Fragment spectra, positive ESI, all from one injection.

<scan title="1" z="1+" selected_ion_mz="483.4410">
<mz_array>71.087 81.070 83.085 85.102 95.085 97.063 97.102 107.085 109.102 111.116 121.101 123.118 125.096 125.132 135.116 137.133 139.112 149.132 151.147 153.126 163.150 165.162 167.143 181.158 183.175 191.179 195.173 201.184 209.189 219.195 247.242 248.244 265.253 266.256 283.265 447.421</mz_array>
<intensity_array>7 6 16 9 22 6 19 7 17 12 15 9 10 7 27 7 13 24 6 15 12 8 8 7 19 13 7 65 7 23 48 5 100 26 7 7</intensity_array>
<annotation>"" "" "" "" "" "" "" "C8H11+" "C8H13+" "C8H15+" "C9H13+" "C9H15+" "C8H13O+" "" "C10H15+" "" "C9H15O+" "C11H17+" "C11H19+" "C10H17O+" "" "C12H21+" "C11H19O+" "C12H21O+" "" "C14H23+" "C13H23O+" "C12H25O2+" "C14H25O+" "C12H27O3+" "C18H31+" "" "C18H33O+" "" "C18H35O2+" ""</annotation>
</scan>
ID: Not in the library, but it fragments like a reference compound (CCCCCCCCCCCCCCCCCCCC(OC(=O)CCCCCCCCCCC)C(=O)O) offset by -42.0470 = -C3H6. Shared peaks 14, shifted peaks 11. So [M+H]+ of C30H58O4. Treat the relationship as a lead only. Observed at 10.6 min.

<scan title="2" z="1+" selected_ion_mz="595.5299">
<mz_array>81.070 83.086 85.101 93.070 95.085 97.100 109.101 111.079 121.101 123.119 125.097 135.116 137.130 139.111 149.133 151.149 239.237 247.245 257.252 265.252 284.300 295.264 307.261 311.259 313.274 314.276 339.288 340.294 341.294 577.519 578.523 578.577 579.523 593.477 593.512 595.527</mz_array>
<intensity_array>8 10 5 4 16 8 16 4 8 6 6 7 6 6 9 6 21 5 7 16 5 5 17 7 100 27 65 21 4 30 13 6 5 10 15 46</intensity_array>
<annotation>"C6H9+" "C6H11+" "C6H13+" "C7H9+" "C7H11+" "C7H13+" "C8H13+" "C7H11O+" "C9H13+" "" "C8H13O+" "C10H15+" "C10H17+" "C9H15O+" "C11H17+" "C11H19+" "C16H31O+" "" "" "C18H33O+" "" "C19H35O2+" "C20H35O2+" "C19H35O3+" "C19H37O3+" "" "C21H39O3+" "" "" "C37H69O4+" "" "" "" "" "" "C37H71O5+ precursor"</annotation>
</scan>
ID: Best ion formula, uncertain: C37H71O5+. Observed at 10.8 min.

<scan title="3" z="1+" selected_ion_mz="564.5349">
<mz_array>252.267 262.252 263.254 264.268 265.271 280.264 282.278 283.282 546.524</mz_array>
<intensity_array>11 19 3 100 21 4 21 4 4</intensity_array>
<annotation>"C17H34N+" "C18H32N+" "" "C18H34N+" "" "" "C18H36NO+" "" ""</annotation>
</scan>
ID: Lipid: Cer 18:1;O2/18:1 (C36H69NO3, [M+H]+). Observed at 10.9 min.

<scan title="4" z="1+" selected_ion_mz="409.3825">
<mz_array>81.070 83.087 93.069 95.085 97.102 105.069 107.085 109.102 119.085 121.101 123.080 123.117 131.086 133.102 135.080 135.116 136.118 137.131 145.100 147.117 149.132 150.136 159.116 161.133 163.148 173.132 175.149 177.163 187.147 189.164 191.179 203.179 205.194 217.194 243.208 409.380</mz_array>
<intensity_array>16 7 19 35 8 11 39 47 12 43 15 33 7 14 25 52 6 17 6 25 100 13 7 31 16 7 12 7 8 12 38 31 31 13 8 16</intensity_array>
<annotation>"C6H9+" "" "C7H9+" "C7H11+" "C7H13+" "C8H9+" "C8H11+" "C8H13+" "C9H11+" "C9H13+" "" "C9H15+" "C10H11+" "C10H13+" "" "C10H15+" "" "C10H17+" "C11H13+" "C11H15+" "C11H17+" "" "C12H15+" "C12H17+" "C12H19+" "C13H17+" "" "C13H21+" "C14H19+" "C14H21+" "C14H23+" "C15H23+" "C15H25+" "C16H25+" "C18H27+" "C30H49+ precursor"</annotation>
</scan>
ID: Ion formula C30H49+; adduct and structure open. Observed at 10.6 min.

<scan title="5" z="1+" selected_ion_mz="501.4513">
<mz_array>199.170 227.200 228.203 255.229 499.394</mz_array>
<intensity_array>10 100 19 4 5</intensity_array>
<annotation>"C12H23O2+" "C14H27O2+" "" "C16H31O2+" ""</annotation>
</scan>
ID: Ion formula C30H61O5+; adduct and structure open. This ion alone may not settle the call. Observed at 10.8 min.

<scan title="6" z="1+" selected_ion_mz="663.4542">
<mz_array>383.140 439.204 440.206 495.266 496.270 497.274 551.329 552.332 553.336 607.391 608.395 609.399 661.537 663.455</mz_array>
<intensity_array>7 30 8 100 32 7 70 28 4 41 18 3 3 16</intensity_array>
<annotation>"C22H24O4P+" "C26H32O4P+" "" "C30H40O4P+" "" "" "C34H48O4P+" "" "" "C38H56O4P+" "" "" "" "C42H64O4P+ precursor"</annotation>
</scan>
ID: Level 2: Tris(2,4-di-tert-butylphenyl)phosphate | C42H63O4P | [M+H]+ | CC(C)(C)c1ccc(OP(=O)(Oc2ccc(C(C)(C)C)cc2C(C)(C)C)Oc2ccc(C(C)(C)C)cc2C(C)(C)C)c(C(C)(C)C)c1. Class: Organic phosphoric acids and derivatives. Observed at 11.3 min.

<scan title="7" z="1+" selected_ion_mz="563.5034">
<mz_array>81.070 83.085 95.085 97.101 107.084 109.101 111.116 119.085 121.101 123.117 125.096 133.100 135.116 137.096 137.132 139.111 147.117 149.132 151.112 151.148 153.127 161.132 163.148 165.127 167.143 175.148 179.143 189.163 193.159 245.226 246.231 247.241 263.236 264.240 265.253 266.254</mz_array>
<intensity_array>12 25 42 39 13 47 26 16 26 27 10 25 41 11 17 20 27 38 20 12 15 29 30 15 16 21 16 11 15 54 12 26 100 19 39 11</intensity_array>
<annotation>"C6H9+" "C6H11+" "C7H11+" "C7H13+" "C8H11+" "C8H13+" "C8H15+" "C9H11+" "C9H13+" "C9H15+" "C8H13O+" "C10H13+" "C10H15+" "C9H13O+" "C10H17+" "C9H15O+" "C11H15+" "C11H17+" "C10H15O+" "C11H19+" "C10H17O+" "C12H17+" "C12H19+" "C11H17O+" "C11H19O+" "C13H19+" "C12H19O+" "C14H21+" "C13H21O+" "C18H29+" "" "C18H31+" "C18H31O+" "" "C18H33O+" ""</annotation>
</scan>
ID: Ion formula C36H67O4+; adduct and structure open. Class: Fatty Acyls. Observed at 11.3 min.

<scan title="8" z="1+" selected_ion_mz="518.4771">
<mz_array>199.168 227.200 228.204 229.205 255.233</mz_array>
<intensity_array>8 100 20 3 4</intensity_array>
<annotation>"C12H23O2+" "C14H27O2+" "" "" ""</annotation>
</scan>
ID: Ion C30H64NO5+, likely [M+NH4]+ of C30H60O5; structure open. Class: Fatty Acyls. Observed at 10.8 min.
Possible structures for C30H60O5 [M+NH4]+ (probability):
  2-[2-(2-dodecoxyethoxy)ethoxy]ethyl dodecanoate, CCCCCCCCCCCCOCCOCCOCCOC(=O)CCCCCCCCCCC, p=45%
  2-[2-(2-tetradecoxyethoxy)ethoxy]ethyl decanoate, CCCCCCCCCCCCCCOCCOCCOCCOC(=O)CCCCCCCCC, p=6%
  CCCCCCCCCCCCCCCCCCCCCCCC(=O)OCCOCCOCCO (in silico), p=5%
  none of these, p=44%

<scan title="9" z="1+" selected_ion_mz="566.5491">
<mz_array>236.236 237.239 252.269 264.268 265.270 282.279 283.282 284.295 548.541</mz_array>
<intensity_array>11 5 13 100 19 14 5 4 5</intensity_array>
<annotation>"C16H30N+" "" "C17H34N+" "C18H34N+" "" "C18H36NO+" "" "C18H38NO+" "C36H70NO2+"</annotation>
</scan>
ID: Lipid: Cer 18:1;O2/18:0 (C36H71NO3, [M+H]+). Observed at 11.6 min.

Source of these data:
Organism: Homo sapiens
MS platform: maXis
Preparation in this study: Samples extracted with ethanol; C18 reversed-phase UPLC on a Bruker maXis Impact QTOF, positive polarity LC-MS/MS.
Run details: material: feces; clinical group: healthy late preterm infant; method: C18 RP-UPLC maXis Impact positive mode
